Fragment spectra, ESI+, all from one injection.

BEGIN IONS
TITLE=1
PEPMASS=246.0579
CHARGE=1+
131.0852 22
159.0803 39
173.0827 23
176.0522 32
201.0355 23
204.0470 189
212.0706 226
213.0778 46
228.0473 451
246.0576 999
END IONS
Likely formula C13H11NO2S ([M+H]+, ion C13H12NO2S+). Estimated probability 0.97. RT 235 s.
Annotated peaks: 246.0576 precursor; 228.0473 C13H10NOS+ loss of H2O; 213.0778 C13H11NO2+•; 212.0706 C13H10NO2+ loss of H2S; 204.0470 C11H10NOS+ loss of C2H2O; 176.0522 C10H10NS+ loss of C3H2O2; 159.0803 C11H11O+ loss of C2HNOS; 131.0852 C10H11+

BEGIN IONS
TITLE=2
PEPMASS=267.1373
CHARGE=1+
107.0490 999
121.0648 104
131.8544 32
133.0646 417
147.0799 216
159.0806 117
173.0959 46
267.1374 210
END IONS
Composition C18H19O2+; not identified further. Estimated probability 1.00. RT 223 s.
Annotated peaks: 267.1374 precursor; 173.0959 C12H13O+ loss of C6H6O; 159.0806 C11H11O+; 147.0799 C10H11O+; 133.0646 C9H9O+; 121.0648 C8H9O+; 107.0490 C7H7O+

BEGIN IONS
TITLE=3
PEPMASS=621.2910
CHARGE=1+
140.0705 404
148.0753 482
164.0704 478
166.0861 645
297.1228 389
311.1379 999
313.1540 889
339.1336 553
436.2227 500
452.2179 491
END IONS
Likely formula C33H40N4O8 ([M+H]+, ion C33H41N4O8+). Likely class: Tetrapyrroles and derivatives. Estimated probability 0.97. RT 224 s.
Annotated peaks: 452.2179 C25H30N3O5+; 436.2227 C25H30N3O4+; 339.1336 C19H19N2O4+; 313.1540 C18H21N2O3+; 311.1379 C18H19N2O3+; 297.1228 C17H17N2O3+; 166.0861 C9H12NO2+; 164.0704 C9H10NO2+; 148.0753 C9H10NO+; 140.0705 C7H10NO2+

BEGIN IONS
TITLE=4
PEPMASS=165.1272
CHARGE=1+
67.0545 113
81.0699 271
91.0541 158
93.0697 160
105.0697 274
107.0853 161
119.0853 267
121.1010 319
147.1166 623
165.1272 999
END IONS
Likely formula C11H16O ([M+H]+, ion C11H17O+). Likely class: Organooxygen compounds. Estimated probability 0.82. RT 242 s.
Candidates for C11H16O [M+H]+, with the chance of each: bicyclo[5.3.1]undec-7-en-2-one, O=C1CCCCC2=CCCC1C2 0.10; none of these 0.90
Annotated peaks: 165.1272 precursor; 147.1166 C11H15+ loss of H2O; 121.1010 C9H13+ loss of C2H4O; 119.0853 C9H11+ loss of C2H6O; 107.0853 C8H11+ loss of C3H6O; 105.0697 C8H9+ loss of C3H8O; 93.0697 C7H9+ loss of C4H8O; 91.0541 C7H7+ loss of C4H10O; 81.0699 C6H9+ loss of C5H8O; 67.0545 C5H7+ loss of C6H10O

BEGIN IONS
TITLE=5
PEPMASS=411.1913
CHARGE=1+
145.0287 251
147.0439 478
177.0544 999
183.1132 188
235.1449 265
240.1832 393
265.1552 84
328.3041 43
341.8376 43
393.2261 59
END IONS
Likely formula C23H26N2O5 ([M+H]+, ion C23H27N2O5+). Likely class: Cinnamic acids and derivatives. Estimated probability 0.98. RT 217 s.
Candidates for C23H26N2O5 [M+H]+, with the chance of each: COc1cc(C=CC(=O)NCCCCNC(=O)C=Cc2ccc(O)cc2)ccc1O 0.44; Coumaroyl feruloylputrescine, COc1cc(C=CC(=O)N(CCCCN)C(=O)C=Cc2ccc(O)cc2)ccc1O 0.04; none of these 0.52
Annotated peaks: 265.1552 C14H21N2O3+; 235.1449 C13H19N2O2+; 183.1132 C9H15N2O2+; 177.0544 C10H9O3+; 147.0439 C9H7O2+; 145.0287 C9H5O2+

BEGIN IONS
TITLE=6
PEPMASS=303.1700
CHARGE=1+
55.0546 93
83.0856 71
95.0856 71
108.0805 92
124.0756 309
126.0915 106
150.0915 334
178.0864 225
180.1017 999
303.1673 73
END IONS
Composition C17H23N2O3+; not identified further. Estimated probability 0.98. RT 221 s.
Annotated peaks: 303.1673 precursor; 180.1017 C10H14NO2+; 178.0864 C10H12NO2+; 150.0915 C9H12NO+; 126.0915 C7H12NO+; 124.0756 C7H10NO+; 108.0805 C7H10N+; 95.0856 C7H11+; 83.0856 C6H11+; 55.0546 C4H7+

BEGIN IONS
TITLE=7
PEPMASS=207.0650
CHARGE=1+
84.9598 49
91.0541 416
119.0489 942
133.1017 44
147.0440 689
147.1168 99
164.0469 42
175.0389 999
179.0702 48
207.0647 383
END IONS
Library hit: Sinapic acid; C11H12O5; [M+H-H2O]+; COc1cc(C=CC(=O)O)cc(OC)c1O. RT 238 s.
Annotated peaks: 207.0647 precursor; 179.0702 C10H11O3+ loss of CO; 175.0389 C10H7O3+ loss of CH4O; 147.0440 C9H7O2+ coumaroyl acylium; 119.0489 C8H7O+ loss of C3H4O3; 91.0541 C7H7+ benzyl/tropylium

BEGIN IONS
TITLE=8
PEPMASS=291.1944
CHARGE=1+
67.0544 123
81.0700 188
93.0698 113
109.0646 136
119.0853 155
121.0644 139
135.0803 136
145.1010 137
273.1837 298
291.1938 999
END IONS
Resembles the [M+H-2H2O]+ spectrum of FA 18:2;O3 (m/z 293.2111); the precursor differs by -H2. That gives C18H27O3+. The scaffold is a hypothesis. RT 221 s.
Annotated peaks: 291.1938 precursor; 273.1837 C18H25O2+ loss of H2O; 145.1010 C11H13+; 135.0803 C9H11O+; 121.0644 C8H9O+; 119.0853 C9H11+; 109.0646 C7H9O+; 93.0698 C7H9+; 81.0700 C6H9+; 67.0544 C5H7+

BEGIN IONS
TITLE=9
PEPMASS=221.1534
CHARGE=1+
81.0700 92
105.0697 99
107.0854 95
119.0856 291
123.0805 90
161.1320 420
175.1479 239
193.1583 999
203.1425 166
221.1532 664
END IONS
Composition C14H21O2+; not identified further. Estimated probability 1.00. RT 224 s.
Annotated peaks: 221.1532 precursor; 203.1425 C14H19O+ loss of H2O; 193.1583 C13H21O+ loss of CO; 175.1479 C13H19+ loss of CH2O2; 161.1320 C12H17+ loss of C2H4O2; 123.0805 C8H11O+ loss of C6H10O; 119.0856 C9H11+; 107.0854 C8H11+; 105.0697 C8H9+; 81.0700 C6H9+

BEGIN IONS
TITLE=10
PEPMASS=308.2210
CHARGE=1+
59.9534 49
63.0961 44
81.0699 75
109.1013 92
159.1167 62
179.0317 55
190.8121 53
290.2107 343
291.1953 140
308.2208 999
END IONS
Composition C18H30NO3+; not identified further. Estimated probability 0.98. RT 239 s.
Annotated peaks: 308.2208 precursor; 291.1953 C18H27O3+ loss of NH3; 290.2107 C18H28NO2+ loss of H2O; 159.1167 C12H15+; 109.1013 C8H13+; 81.0699 C6H9+

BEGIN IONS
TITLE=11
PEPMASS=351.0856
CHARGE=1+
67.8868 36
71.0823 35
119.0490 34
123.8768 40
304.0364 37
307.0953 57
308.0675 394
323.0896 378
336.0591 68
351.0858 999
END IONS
Composition C20H15O6+; not identified further. Estimated probability 0.97. RT 231 s.
Annotated peaks: 351.0858 precursor; 323.0896 C19H15O5+ loss of CO; 308.0675 C18H12O5+•; 307.0953 C19H15O4+ loss of CO2; 119.0490 C8H7O+

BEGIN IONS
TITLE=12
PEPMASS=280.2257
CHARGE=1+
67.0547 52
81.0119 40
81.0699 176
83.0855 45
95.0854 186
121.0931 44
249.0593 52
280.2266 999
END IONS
Composition C17H30NO2+; not identified further. Estimated probability 0.97. RT 239 s.
Annotated peaks: 280.2266 precursor; 95.0854 C7H11+; 83.0855 C6H11+; 81.0699 C6H9+; 67.0547 C5H7+

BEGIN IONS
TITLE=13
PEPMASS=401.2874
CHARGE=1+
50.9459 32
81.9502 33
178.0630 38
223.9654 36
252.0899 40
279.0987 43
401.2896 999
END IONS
Unknown. RT 230 s.

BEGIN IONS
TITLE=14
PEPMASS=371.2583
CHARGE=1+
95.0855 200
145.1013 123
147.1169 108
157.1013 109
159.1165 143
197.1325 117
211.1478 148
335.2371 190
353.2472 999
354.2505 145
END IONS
No annotation. RT 237 s.

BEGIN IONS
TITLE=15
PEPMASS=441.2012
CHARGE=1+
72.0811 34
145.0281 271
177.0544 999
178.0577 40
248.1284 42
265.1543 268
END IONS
[M+H]+ of Diferuloyl putrescine (C24H28N2O6); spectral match. COc1cc(C=CC(=O)NCCCCNC(=O)C=Cc2ccc(O)c(OC)c2)ccc1O. RT 222 s.
Annotated peaks: 265.1543 C14H21N2O3+; 248.1284 C14H18NO3+; 177.0544 C10H9O3+ feruloyl acylium; 145.0281 C9H5O2+

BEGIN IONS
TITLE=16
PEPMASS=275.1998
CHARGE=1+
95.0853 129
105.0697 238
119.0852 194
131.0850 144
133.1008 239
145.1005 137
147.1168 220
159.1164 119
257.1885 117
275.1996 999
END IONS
Composition C18H27O2+; not identified further. Likely class: Fatty Acyls. Estimated probability 1.00. RT 233 s.
Annotated peaks: 275.1996 precursor; 257.1885 C18H25O+ loss of H2O; 159.1164 C12H15+; 147.1168 C11H15+; 145.1005 C11H13+; 133.1008 C10H13+; 131.0850 C10H11+; 119.0852 C9H11+; 105.0697 C8H9+; 95.0853 C7H11+

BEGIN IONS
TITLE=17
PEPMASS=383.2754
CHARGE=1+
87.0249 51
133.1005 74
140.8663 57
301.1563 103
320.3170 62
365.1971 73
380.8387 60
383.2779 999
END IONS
No confident match or formula. RT 228 s.

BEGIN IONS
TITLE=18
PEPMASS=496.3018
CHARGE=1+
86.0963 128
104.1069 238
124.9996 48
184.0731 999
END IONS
Lipid PC 15:0 (C23H46NO8P, [M+H]+); chains and positions are not fixed. Estimated probability 0.95. RT 220 s.
Annotated peaks: 184.0731 C5H15NO4P+; 124.9996 C2H6O4P+; 104.1069 C5H14NO+; 86.0963 C5H12N+

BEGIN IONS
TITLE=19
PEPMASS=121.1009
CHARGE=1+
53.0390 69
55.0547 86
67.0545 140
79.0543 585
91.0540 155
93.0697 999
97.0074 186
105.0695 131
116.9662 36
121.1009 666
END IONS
Composition C9H13+; not identified further. Estimated probability 1.00. RT 224 s.
Annotated peaks: 121.1009 precursor; 105.0695 C8H9+ loss of CH4; 93.0697 C7H9+ loss of C2H4; 91.0540 C7H7+ loss of C2H6; 79.0543 C6H7+ loss of C3H6; 67.0545 C5H7+ loss of C4H6; 55.0547 C4H7+ loss of C5H6; 53.0390 C4H5+ loss of C5H8

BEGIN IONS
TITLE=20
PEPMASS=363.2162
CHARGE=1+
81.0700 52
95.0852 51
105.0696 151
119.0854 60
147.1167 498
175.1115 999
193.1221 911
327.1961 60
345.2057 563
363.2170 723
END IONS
Composition C21H31O5+; not identified further. Estimated probability 1.00. RT 220 s.
Candidates for C21H30O5 [M+H]+, with the chance of each: Poststerone, CC(=O)C1CCC2(O)C3=CC(=O)C4CC(O)C(O)CC4(C)C3CCC12C 0.12; Chaetopenoid D, CCC(C=CC=CC(=O)OC1C=CC2=CC(O)C(O)CC2(C)C1C)CO 0.11; none of these 0.77
Annotated peaks: 363.2170 precursor; 345.2057 C21H29O4+ loss of H2O; 327.1961 C21H27O3+ loss of 2 H2O; 193.1221 C12H17O2+; 175.1115 C12H15O+; 147.1167 C11H15+; 119.0854 C9H11+; 105.0696 C8H9+; 95.0852 C7H11+; 81.0700 C6H9+

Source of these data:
Organism or sample type: Mus musculus
Instrument: Q Exactive
Material: stool
Sleep: sleep deprivation
Strain: C57BL/6N
Treatment: MV
Method: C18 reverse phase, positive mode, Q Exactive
Time: necropsy
Extract: methanol-water (1:1)
Latitude and longitude as deposited: 42.06 N, 87.67 W
Dataset: ONR Primary - Stool
Tags: sleep, GNPS, ONR, Stool, Metabolomics
Repository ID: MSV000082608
